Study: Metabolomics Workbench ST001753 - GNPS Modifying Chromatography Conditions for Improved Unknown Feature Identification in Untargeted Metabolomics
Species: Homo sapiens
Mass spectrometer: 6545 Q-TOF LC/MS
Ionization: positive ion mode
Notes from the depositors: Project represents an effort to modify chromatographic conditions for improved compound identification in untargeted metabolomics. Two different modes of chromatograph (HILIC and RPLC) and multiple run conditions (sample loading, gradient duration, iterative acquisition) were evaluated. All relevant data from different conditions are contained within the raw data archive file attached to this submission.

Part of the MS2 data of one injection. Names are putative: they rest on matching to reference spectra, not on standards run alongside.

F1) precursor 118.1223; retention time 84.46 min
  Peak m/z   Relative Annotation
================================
   44.0501      100.0 C2H6N+ (C4H10O lost)
   72.0807       64.6 C4H10N+ (C2H6O lost)
  100.1119       50.0 C6H14N+ (H2O lost)
   45.0340       49.2 C2H5O+ (C4H11N lost)
   74.0970       43.1 C4H12N+ (C2H4O lost)
   59.0731       32.6
   58.0653       26.8 C3H8N+ (C3H8O lost)
  118.1218       19.8 C6H16NO+ precursor
   46.0655       14.0 C2H8N+ (C4H8O lost)
   90.0897        4.7
   58.8958        1.7
   42.0330        1.7
   72.9478        1.6
  101.1183        1.6
   43.9652        1.4
Annotation: Neutral formula C6H15NO ([M+H]+); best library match N,N-Diethylethanolamine, SMILES CCN(CC)CCO. (Organic nitrogen compounds / Organonitrogen compounds)

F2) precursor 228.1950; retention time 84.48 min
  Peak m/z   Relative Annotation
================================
   95.0845      100.0 C7H11+ (C6H15NO2 lost)
  109.1008       80.9 C8H13+ (C5H13NO2 lost)
   55.0538       62.9 C4H7+ (C9H19NO2 lost)
   67.0536       59.6 C5H7+ (C8H19NO2 lost)
   69.0695       51.4 C5H9+ (C8H17NO2 lost)
   79.0535       40.8 C6H7+ (C7H19NO2 lost)
   43.0187       36.3 C2H3O+ (C11H23NO lost)
   83.0861       30.4 C6H11+ (C7H15NO2 lost)
  127.0721       29.5
  107.0861       29.0 C8H11+ (C5H15NO2 lost)
  109.0642       26.8 C7H9O+ (C6H17NO lost)
   81.0699       25.0 C6H9+ (C7H17NO2 lost)
  228.1948       22.5 C13H26NO2+ precursor
  175.1476       21.0 C13H19+ (2 H2O + NH3 lost)
  119.0869       20.4
  137.0954       19.5
  100.0723       11.4
  123.0804       11.4 C8H11O+ (C5H15NO lost)
Annotation: Ion formula C13H26NO2+; adduct and structure open.

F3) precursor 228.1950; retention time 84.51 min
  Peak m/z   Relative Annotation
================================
   67.0542      100.0 C5H7+ (C8H19NO2 lost)
   95.0851       92.7 C7H11+ (C6H15NO2 lost)
   69.0695       59.9 C5H9+ (C8H17NO2 lost)
  109.1003       47.6 C8H13+ (C5H13NO2 lost)
   55.0545       44.7 C4H7+ (C9H19NO2 lost)
  123.1170       27.9 C9H15+ (C4H11NO2 lost)
   81.0696       24.8 C6H9+ (C7H17NO2 lost)
   91.0531       24.0 C7H7+ (C6H19NO2 lost)
   55.0185       18.6 C3H3O+ (C10H23NO lost)
   97.1035       17.1
  111.0818       13.5
   97.0652       12.4 C6H9O+ (C7H17NO lost)
   93.0688       10.8 C7H9+ (C6H17NO2 lost)
  147.1151       10.4
  135.1160        9.1 C10H15+ (C3H11NO2 lost)
  212.0660        9.0
  150.1005        7.4
   79.0556        6.5
Annotation: Ion formula C13H26NO2+; adduct and structure open.

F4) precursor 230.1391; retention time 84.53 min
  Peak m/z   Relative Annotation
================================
  230.1382      100.0 C12H16N5+ precursor
  124.0868       42.7 C6H10N3+ (C6H6N2 lost)
  148.0854       16.8
   82.0649       15.8 C5H8N+ (C7H8N4 lost)
  107.0609       12.2 C6H7N2+ (C6H9N3 lost)
  149.0816       11.8 C7H9N4+ (C5H7N lost)
  189.1099       10.0
   71.0861        8.2 C5H11+ (C7H5N5 lost)
   42.0335        6.1 C2H4N+ (C10H12N4 lost)
   95.0591        5.0
   43.0538        4.9 C3H7+ (C9H9N5 lost)
  131.0577        4.9
  153.1125        4.8 C7H13N4+ (C5H3N lost)
   59.0600        4.7 C2H7N2+ (C10H9N3 lost)
   57.0701        4.0 C4H9+ (C8H7N5 lost)
   96.0834        3.2
   66.0332        2.3 C4H4N+ (C8H12N4 lost)
   83.0595        1.1
Annotation: Ion formula C12H16N5+; adduct and structure open. Class: Diazines.

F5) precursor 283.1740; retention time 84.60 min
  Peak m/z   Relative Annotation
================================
   45.0344      100.0   C2H5O+
   89.0594       81.7 C4H9O2+ (piece *CCOCCO)
  133.0849       10.7 C6H13O3+ (piece *CCOCCOCCO)
   57.0701        9.8    C4H9+
  177.0862        8.0
   73.0403        6.4
  131.0847        5.2 C10H11+ (C2H16O7 lost)
   86.0587        4.6
   43.0541        4.5    C3H7+
  121.0994        4.3
  219.2133        4.2
   69.0462        4.1
  169.0742        3.9
  177.1092        3.8
  127.0713        3.6
  125.0946        3.5
  111.0769        3.4
   41.0387        3.1
Annotation: Best structure, with high confidence: Hexaethylene glycol, OCCOCCOCCOCCOCCOCCO (C12H26O7, [M+H]+).
Possible structures for C12H26O7 [M+H]+ (probability): Hexaethylene glycol, OCCOCCOCCOCCOCCOCCO 0.93 | not listed 0.07

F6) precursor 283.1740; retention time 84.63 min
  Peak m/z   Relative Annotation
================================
   45.0339      100.0   C2H5O+
   89.0599       73.5 C4H9O2+ (piece *CCOCCO)
  133.0863       14.2 C6H13O3+ (piece *CCOCCOCCO)
  137.0945        9.8
  177.0842        8.7
   87.0449        6.6 C4H7O2+ (C8H20O5 lost)
  111.0804        6.5 C7H11O+ (C5H16O6 lost)
  149.0588        5.7 C9H9O2+ (C3H18O5 lost)
   69.0455        4.2
  169.0835        4.1
   85.0988        3.6
  109.0643        3.2
   90.0575        2.5
  207.0972        1.9
   89.0952        1.9
  184.1258        1.8
  265.8336        1.5
  238.2129        1.5
Annotation: Best structure, with high confidence: Hexaethylene glycol, OCCOCCOCCOCCOCCOCCO (C12H26O7, [M+H]+).
Possible structures for C12H26O7 [M+H]+ (probability): Hexaethylene glycol, OCCOCCOCCOCCOCCOCCO 0.94 | not listed 0.06

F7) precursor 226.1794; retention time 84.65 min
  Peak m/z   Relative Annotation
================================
   55.0548      100.0 C4H7+ (C9H17NO2 lost)
   81.0693       97.9 C6H9+ (C7H15NO2 lost)
   67.0534       93.4 C5H7+ (C8H17NO2 lost)
   95.0869       57.3
   69.0671       49.0
  105.0697       45.5 C8H9+ (C5H15NO2 lost)
   41.0385       44.9 C3H5+ (C10H19NO2 lost)
  145.1016       42.1 C11H13+ (C2H11NO2 lost)
   58.0303       36.5
  131.0857       34.9 C10H11+ (C3H13NO2 lost)
  107.0838       26.9
  111.0811       26.8 C7H11O+ (C6H13NO lost)
  181.1737       26.2
  125.0988       20.6
   97.1005       18.9 C7H13+ (C6H11NO2 lost)
  121.1018       18.7 C9H13+ (C4H11NO2 lost)
  135.1155       18.2
  137.1281       17.9
Annotation: Ion formula C13H24NO2+; adduct and structure open.

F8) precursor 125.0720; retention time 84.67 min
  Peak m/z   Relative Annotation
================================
   84.0447      100.0 C4H6NO+ (C2H3N lost)
   42.0348       88.2
   43.0176       23.0 C2H3O+ (C4H6N2 lost)
   41.0389       15.2 C3H5+ (C3H4N2O lost)
   80.0483       13.4
  110.0820       12.7
   97.0628       11.4
  107.0612        8.5
   83.0598        7.0 C4H7N2+ (C2H2O lost)
   43.0544        6.8 C3H7+ (C3H2N2O lost)
   69.0691        4.1 C5H9+ (CN2O lost)
   77.0374        3.8
   66.0331        2.6
   55.0533        2.1
Annotation: Ion formula C6H9N2O+; adduct and structure open.

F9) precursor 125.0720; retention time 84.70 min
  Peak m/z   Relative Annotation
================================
   42.0341      100.0 C2H4N+ (C4H5NO lost)
   84.0446       53.7 C4H6NO+ (C2H3N lost)
   83.0600       35.0 C4H7N2+ (C2H2O lost)
  125.0698       23.2 C6H9N2O+ precursor
   41.0385       15.1 C3H5+ (C3H4N2O lost)
   59.0599       11.5 C2H7N2+ (C4H2O lost)
   66.0347       10.2 C4H4N+ (C2H5NO lost)
   55.0539       10.1 C4H7+ (C2H2N2O lost)
   67.0551       10.0 C5H7+ (CH2N2O lost)
   84.0640        9.7
   43.0188        9.6
   82.9433        9.2
   43.0382        8.1
   97.0649        7.2
   56.0497        7.1 C3H6N+ (C3H3NO lost)
   79.0517        3.1
   44.0127        2.0
   96.0631        1.0
Annotation: Ion formula C6H9N2O+; adduct and structure open.

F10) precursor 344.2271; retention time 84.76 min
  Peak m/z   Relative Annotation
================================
   89.0597      100.0 C4H9O2+ (piece *CCOCCO)
   45.0340       98.9   C2H5O+
   45.0440       37.6
  327.1996       19.6 C14H31O8+ (NH3 lost)
  133.0861       17.7 C6H13O3+ (piece *CCOCCOCCO)
   40.9621       11.4
  210.1833        9.9
  177.1114        9.7 C8H17O4+ (piece *CCOCCOCCOCCO)
   69.0689        9.3    C5H9+
  282.2812        8.8
  100.1106        7.0
  123.0800        6.4  C8H11O+
  287.8951        6.2
  238.1787        5.6
  256.1165        5.2
  169.0994        5.0
  115.0566        4.8
  213.8662        2.6
Annotation: Best structure, with high confidence: heptaethylene glycol, OCCOCCOCCOCCOCCOCCOCCO (C14H30O8, [M+NH4]+). Class: Organooxygen compounds.
Possible structures for C14H30O8 [M+NH4]+ (probability): heptaethylene glycol, OCCOCCOCCOCCOCCOCCOCCO 0.95 | not listed 0.05

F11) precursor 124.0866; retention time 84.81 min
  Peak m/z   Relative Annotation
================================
  124.0865      100.0 C6H10N3+ precursor
   42.0342       69.3 C2H4N+ (C4H6N2 lost)
   83.0603       50.8 C4H7N2+ (C2H3N lost)
   66.0348        8.2
  106.0651        4.1
  107.0595        2.9 C6H7N2+ (NH3 lost)
   80.0513        1.4
   55.0532        1.3
   83.0971        1.2
   43.0173        1.2
   98.0341        1.0
Annotation: Ion formula C6H10N3+; adduct and structure open.

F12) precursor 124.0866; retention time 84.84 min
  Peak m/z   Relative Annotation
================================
  124.0866      100.0 C6H10N3+ precursor
   83.0604       52.2 C4H7N2+ (C2H3N lost)
   42.0343       49.7 C2H4N+ (C4H6N2 lost)
  107.0594       17.6 C6H7N2+ (NH3 lost)
   66.0334        7.5 C4H4N+ (C2H6N2 lost)
   43.0183        4.5
   43.0539        2.2 C3H7+ (C3H3N3 lost)
   81.0679        2.1
   80.0503        2.1 C5H6N+ (CH4N2 lost)
   79.0558        1.9
   59.0594        1.6
   84.0442        1.4
   68.0560        1.4
Annotation: Ion formula C6H10N3+; adduct and structure open.

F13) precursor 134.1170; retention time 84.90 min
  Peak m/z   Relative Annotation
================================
   86.0960      100.0 C5H12N+ (CH4O2 lost)
   64.9276       31.9
   58.0657       14.1 C3H8N+ (C3H8O2 lost)
  107.0576       11.0
   45.0319        9.5
   92.9038        8.2
  134.1145        3.4
   79.0555        2.3
   88.0727        1.3
Annotation: C6H16NO2+; most likely C6H15NO2 as [M+H]+. No structure assigned.

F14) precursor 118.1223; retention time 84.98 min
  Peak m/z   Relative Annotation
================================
   72.0812      100.0 C4H10N+ (C2H6O lost)
   44.0500       64.6 C2H6N+ (C4H10O lost)
  100.1114       54.1 C6H14N+ (H2O lost)
   74.0964       33.0 C4H12N+ (C2H4O lost)
   58.0652       27.5 C3H8N+ (C3H8O lost)
  118.1228       22.4 C6H16NO+ precursor
   59.0731       20.5
   45.0341       19.3 C2H5O+ (C4H11N lost)
   46.0655       16.6 C2H8N+ (C4H8O lost)
   70.0661        6.9
   86.0956        5.6
   73.9378        3.3
   76.0527        3.0
   85.0844        2.1
   41.0382        2.0
   42.0342        1.9
Annotation: N,N-Diethylethanolamine, C6H15NO, [M+H]+, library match (level 2). SMILES CCN(CC)CCO

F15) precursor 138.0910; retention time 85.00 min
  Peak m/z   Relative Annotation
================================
  138.0912      100.0 C8H12NO+ precursor
  121.0884       43.5 C8H11N+•
   95.0729       21.1
  110.0958        9.4 C7H12N+ (CO lost)
   96.0796        9.3 C6H10N+ (C2H2O lost)
   93.0695        6.1 C7H9+ (CH3NO lost)
   69.0678        3.4
   77.0387        3.4 C6H5+ (C2H7NO lost)
   93.0430        3.0
   41.0395        2.7 C3H5+ (C5H7NO lost)
   79.0564        2.6
  120.0797        2.5 C8H10N+ (H2O lost)
   84.0437        2.5 C4H6NO+ (C4H6 lost)
   67.0529        1.9
  102.0482        1.8
   44.0129        1.5
  123.0698        1.5
   42.0328        1.0
Annotation: C8H12NO+; most likely C8H11NO as [M+H]+. No structure assigned.
Possible structures (probability): 2,4,6-Trimethylpyridine 1-oxide, Cc1cc(C)[n+]([O-])c(C)c1 as [M+H]+ 0.25 | 1-hydroxy-2,4,5-trimethylpyridin-1-ium, Cc1cc(C)[n+](O)cc1C as [M]+ 0.13 | 1-hydroxy-2,3,6-trimethylpyridin-1-ium, Cc1ccc(C)[n+](O)c1C as [M]+ 0.09 | 1-hydroxy-2,3,4-trimethylpyridin-1-ium, Cc1cc[n+](O)c(C)c1C as [M]+ 0.07 | 2,3,5-trimethyl-1-oxidopyridin-1-ium, Cc1cc(C)c(C)[n+]([O-])c1 as [M+H]+ 0.04 | not listed 0.42

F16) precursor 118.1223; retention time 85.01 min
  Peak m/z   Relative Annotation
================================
   44.0500      100.0 C2H6N+ (C4H10O lost)
   72.0814       68.3 C4H10N+ (C2H6O lost)
  100.1123       64.0 C6H14N+ (H2O lost)
   45.0344       45.5 C2H5O+ (C4H11N lost)
   58.0655       45.0 C3H8N+ (C3H8O lost)
   59.0734       43.8
   74.0969       27.9 C4H12N+ (C2H4O lost)
  118.1232       25.1 C6H16NO+ precursor
   46.0657       23.0 C2H8N+ (C4H8O lost)
   70.0656        7.9 C4H8N+ (C2H8O lost)
Annotation: [M+H]+, C6H15NO, CCN(CC)CCO, N,N-Diethylethanolamine [level 2]. Class: Organic nitrogen compounds > Organonitrogen compounds.

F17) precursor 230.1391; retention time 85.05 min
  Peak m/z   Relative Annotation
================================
  230.1389      100.0 C12H16N5+ precursor
  124.0866       22.2 C6H10N3+ (C6H6N2 lost)
  148.0867       15.9 C8H10N3+ (C4H6N2 lost)
  149.0829       12.7
   82.0650       10.9 C5H8N+ (C7H8N4 lost)
   55.0543        6.7 C4H7+ (C8H9N5 lost)
   69.0698        6.5 C5H9+ (C7H7N5 lost)
   66.0334        6.4 C4H4N+ (C8H12N4 lost)
   42.0336        4.7 C2H4N+ (C10H12N4 lost)
   71.0400        4.5
   59.0607        4.1 C2H7N2+ (C10H9N3 lost)
  213.1111        4.1
  195.1019        3.4
  189.1129        2.7 C10H13N4+ (C2H3N lost)
  212.2348        2.5
  172.0843        1.6
  107.0580        1.4
   57.0708        1.3
Annotation: Ion formula C12H16N5+; adduct and structure open. Class: Diazines.

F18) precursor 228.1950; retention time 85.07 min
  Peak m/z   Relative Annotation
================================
   67.0549      100.0 C5H7+ (C8H19NO2 lost)
   69.0700       87.2 C5H9+ (C8H17NO2 lost)
   95.0854       74.3 C7H11+ (C6H15NO2 lost)
   81.0696       65.8 C6H9+ (C7H17NO2 lost)
   83.0857       49.9 C6H11+ (C7H15NO2 lost)
  117.0527       28.4
  151.1117       22.9 C10H15O+ (C3H11NO lost)
   85.0988       20.1
  175.1460       15.9
   55.0547       15.8 C4H7+ (C9H19NO2 lost)
  151.1454       15.6
   93.0685       15.1
   71.0477       14.3
  127.0409       12.5
  111.1113       11.5
  123.1121       10.5
   84.0873        8.4
  122.1007        8.0
Annotation: Ion formula C13H26NO2+; adduct and structure open.

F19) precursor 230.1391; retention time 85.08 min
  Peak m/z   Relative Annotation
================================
  230.1387      100.0 C12H16N5+ precursor
  124.0860       22.8 C6H10N3+ (C6H6N2 lost)
  148.0860       14.1 C8H10N3+ (C4H6N2 lost)
   66.0343        9.0 C4H4N+ (C8H12N4 lost)
   42.0341        8.9 C2H4N+ (C10H12N4 lost)
  107.0609        8.6 C6H7N2+ (C6H9N3 lost)
  189.1112        6.8
   82.0641        4.6 C5H8N+ (C7H8N4 lost)
   80.0487        4.1 C5H6N+ (C7H10N4 lost)
  149.0776        3.8
   62.0607        3.5
  122.0413        2.7
  213.1144        2.3 C12H13N4+ (NH3 lost)
  109.1005        2.1 C8H13+ (C4H3N5 lost)
   44.0509        1.6
  172.0891        1.4
   82.9709        1.3
   43.0539        0.9
Annotation: Ion formula C12H16N5+; adduct and structure open. Class: Diazines.

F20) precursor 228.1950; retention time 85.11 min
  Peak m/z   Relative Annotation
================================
   95.0853      100.0 C7H11+ (C6H15NO2 lost)
   83.0849       40.5 C6H11+ (C7H15NO2 lost)
   81.0695       27.2 C6H9+ (C7H17NO2 lost)
  109.0995       23.4
   97.0666       19.7
   97.1010       17.7 C7H13+ (C6H13NO2 lost)
  118.9700       14.1
   41.0390       13.5 C3H5+ (C10H21NO2 lost)
   67.0539       13.3 C5H7+ (C8H19NO2 lost)
  175.1469       13.2 C13H19+ (2 H2O + NH3 lost)
   74.0593       10.7 C3H8NO+ (C10H18O lost)
   55.0551        9.9 C4H7+ (C9H19NO2 lost)
  101.0709        9.4
  108.0896        8.7
   93.0682        8.4
  115.0530        8.2
  171.9816        8.0
  123.1146        8.0
Annotation: Ion formula C13H26NO2+; adduct and structure open.

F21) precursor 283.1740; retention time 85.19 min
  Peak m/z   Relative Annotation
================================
   45.0343      100.0   C2H5O+
   89.0595       72.1 C4H9O2+ (piece *CCOCCO)
  133.0843       11.7
  177.0905        9.1
   93.0695        4.8 C7H9+ (C5H18O7 lost)
  111.0775        2.1
  165.1661        1.6
  229.1927        1.6
  139.0743        1.4
  130.9136        1.0
  101.0567        1.0
Annotation: Best structure, with high confidence: Hexaethylene glycol, OCCOCCOCCOCCOCCOCCO (C12H26O7, [M+H]+).
Possible structures for C12H26O7 [M+H]+ (probability): Hexaethylene glycol, OCCOCCOCCOCCOCCOCCO 0.96 | not listed 0.04

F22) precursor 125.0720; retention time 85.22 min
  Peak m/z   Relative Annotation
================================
   84.0442      100.0 C4H6NO+ (C2H3N lost)
   42.0343       80.4 C2H4N+ (C4H5NO lost)
   43.0186       24.5 C2H3O+ (C4H6N2 lost)
  107.0605       22.7 C6H7N2+ (H2O lost)
   66.0335       17.4 C4H4N+ (C2H5NO lost)
   59.0603       12.2 C2H7N2+ (C4H2O lost)
   80.0506       12.1
   55.0546        8.2 C4H7+ (C2H2N2O lost)
   67.0377        7.4
   67.0177        5.6 C4H3O+ (C2H6N2 lost)
  105.0667        4.9
   44.0127        3.9
   83.0594        3.1
   57.0676        2.6
   97.0701        2.5
   84.0896        1.9
   59.0104        1.7
   42.0588        1.4
Annotation: Ion formula C6H9N2O+; adduct and structure open.

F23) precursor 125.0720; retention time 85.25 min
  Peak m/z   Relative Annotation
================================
   84.0445      100.0 C4H6NO+ (C2H3N lost)
   42.0344       81.0 C2H4N+ (C4H5NO lost)
  125.0712       23.6 C6H9N2O+ precursor
   43.0176       16.4 C2H3O+ (C4H6N2 lost)
   69.0349       13.9
   41.0391       12.5 C3H5+ (C3H4N2O lost)
  107.0597       12.4 C6H7N2+ (H2O lost)
   78.0412       10.4
   68.0497        8.5 C4H6N+ (C2H3NO lost)
   55.0552        7.9
   83.0589        6.1
   81.0690        5.8
  110.0806        4.1
   57.0707        2.5
   84.0863        2.1
Annotation: Ion formula C6H9N2O+; adduct and structure open.

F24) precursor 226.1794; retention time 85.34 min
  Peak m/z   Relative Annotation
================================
   55.0549      100.0 C4H7+ (C9H17NO2 lost)
  107.0845       65.8 C8H11+ (C5H13NO2 lost)
   97.1013       52.0 C7H13+ (C6H11NO2 lost)
  109.1002       51.1 C8H13+ (C5H11NO2 lost)
  163.1452       47.8
   93.0697       45.0 C7H9+ (C6H15NO2 lost)
   79.0547       41.0 C6H7+ (C7H17NO2 lost)
  173.1326       37.0 C13H17+ (2 H2O + NH3 lost)
   43.0178       32.4 C2H3O+ (C11H21NO lost)
   69.0688       31.4 C5H9+ (C8H15NO2 lost)
  208.1714       28.5
   81.0688       20.9 C6H9+ (C7H15NO2 lost)
  168.1003       13.5
  121.1000       12.9 C9H13+ (C4H11NO2 lost)
  149.0940       10.9
  123.1142       10.7
  145.0993        9.3
   98.0958        8.5 C6H12N+ (C7H12O2 lost)
Annotation: Ion formula C13H24NO2+; adduct and structure open.

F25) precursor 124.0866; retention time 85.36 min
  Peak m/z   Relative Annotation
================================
  124.0870      100.0 C6H10N3+ precursor
   42.0345       54.9 C2H4N+ (C4H6N2 lost)
   83.0608       48.0 C4H7N2+ (C2H3N lost)
  107.0586        9.5
   55.0539        2.7 C4H7+ (C2H3N3 lost)
  106.0645        2.5
   43.0175        2.3
   81.0581        2.1
  122.0652        1.9
   69.0525        1.8
   59.0601        1.7
   43.0289        1.1
   80.0504        1.1
   68.0560        0.9
   53.0400        0.8
   95.0447        0.7
Annotation: Ion formula C6H10N3+; adduct and structure open.

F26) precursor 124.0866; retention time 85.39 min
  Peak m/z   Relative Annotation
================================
  124.0870      100.0 C6H10N3+ precursor
   42.0344       73.2 C2H4N+ (C4H6N2 lost)
   83.0609       37.0 C4H7N2+ (C2H3N lost)
  107.0600        8.9 C6H7N2+ (NH3 lost)
   96.0424        5.5
   43.0431        3.8
   80.0519        3.8
   66.0329        3.1 C4H4N+ (C2H6N2 lost)
  108.0747        2.1
   56.0557        1.6
  106.0623        1.2
   83.0936        0.9
   79.0525        0.9
Annotation: Ion formula C6H10N3+; adduct and structure open.

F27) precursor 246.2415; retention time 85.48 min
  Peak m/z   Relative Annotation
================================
  246.2418      100.0 C14H32NO2+ precursor
   88.0749       85.6 C4H10NO+ (C10H22O lost)
  106.0853       36.7 C4H12NO2+ (C10H20 lost)
  124.0863       18.3
   70.0639       15.5
   43.0550       14.2    C3H7+
  172.1136       11.5
  188.0663       11.5
   57.0699       11.4 C4H9+ (C10H23NO2 lost)
   41.0384       11.1    C3H5+
   42.0341       10.6   C2H4N+
  202.2153       10.0 C12H28NO+ (C2H4O lost)
   73.0255        9.8
   72.0804        9.5 C4H10N+ (C10H22O2 lost)
  184.2071        9.2
   44.0493        5.0   C2H6N+
  146.0958        4.1
  228.2279        3.7
Annotation: Ion formula C14H32NO2+; adduct and structure open.
Possible structures (probability): Myristic acid, CCCCCCCCCCCCCC(=O)O as [M+NH4]+ 0.30 | 2-[decyl(2-hydroxyethyl)amino]ethanol, CCCCCCCCCCN(CCO)CCO as [M+H]+ 0.30 | not listed 0.40

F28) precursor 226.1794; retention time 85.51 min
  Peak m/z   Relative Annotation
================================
   95.0860      100.0 C7H11+ (C6H13NO2 lost)
   67.0551       58.8
   93.0698       54.9 C7H9+ (C6H15NO2 lost)
   57.0328       48.0 C3H5O+ (C10H19NO lost)
  145.0998       48.0
   81.0696       47.9 C6H9+ (C7H15NO2 lost)
  111.0818       41.8
  163.1449       41.1
   79.0534       38.8 C6H7+ (C7H17NO2 lost)
   57.0703       31.7 C4H9+ (C9H15NO2 lost)
  105.0678       30.2
   69.0687       26.8 C5H9+ (C8H15NO2 lost)
  135.1166       26.0 C10H15+ (C3H9NO2 lost)
  100.0742       20.6
   86.0597       20.5 C4H8NO+ (C9H16O lost)
  131.0862       20.3 C10H11+ (C3H13NO2 lost)
   71.0832       16.8
  107.0855       16.3 C8H11+ (C5H13NO2 lost)
Annotation: Ion formula C13H24NO2+; adduct and structure open.

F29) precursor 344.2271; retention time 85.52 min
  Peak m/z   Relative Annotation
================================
   89.0597      100.0 C4H9O2+ (piece *CCOCCO)
   45.0333       65.9   C2H5O+
  133.0865       37.3 C6H13O3+ (piece *CCOCCOCCO)
   45.0452       33.6
  238.1802       15.8
   73.0648       10.8   C4H9O+
   88.0757        7.2
  177.1075        6.4
   59.0588        6.2
  123.0417        6.0
  123.0808        4.8  C8H11O+
  115.0559        4.6
  106.0849        4.6
  121.0480        4.1
   90.0624        4.1
   43.0176        2.7
  315.9105        2.3
  239.1319        1.7
Annotation: Best structure, with high confidence: heptaethylene glycol, OCCOCCOCCOCCOCCOCCOCCO (C14H30O8, [M+NH4]+).
Possible structures for C14H30O8 [M+NH4]+ (probability): heptaethylene glycol, OCCOCCOCCOCCOCCOCCOCCO 0.95 | not listed 0.05
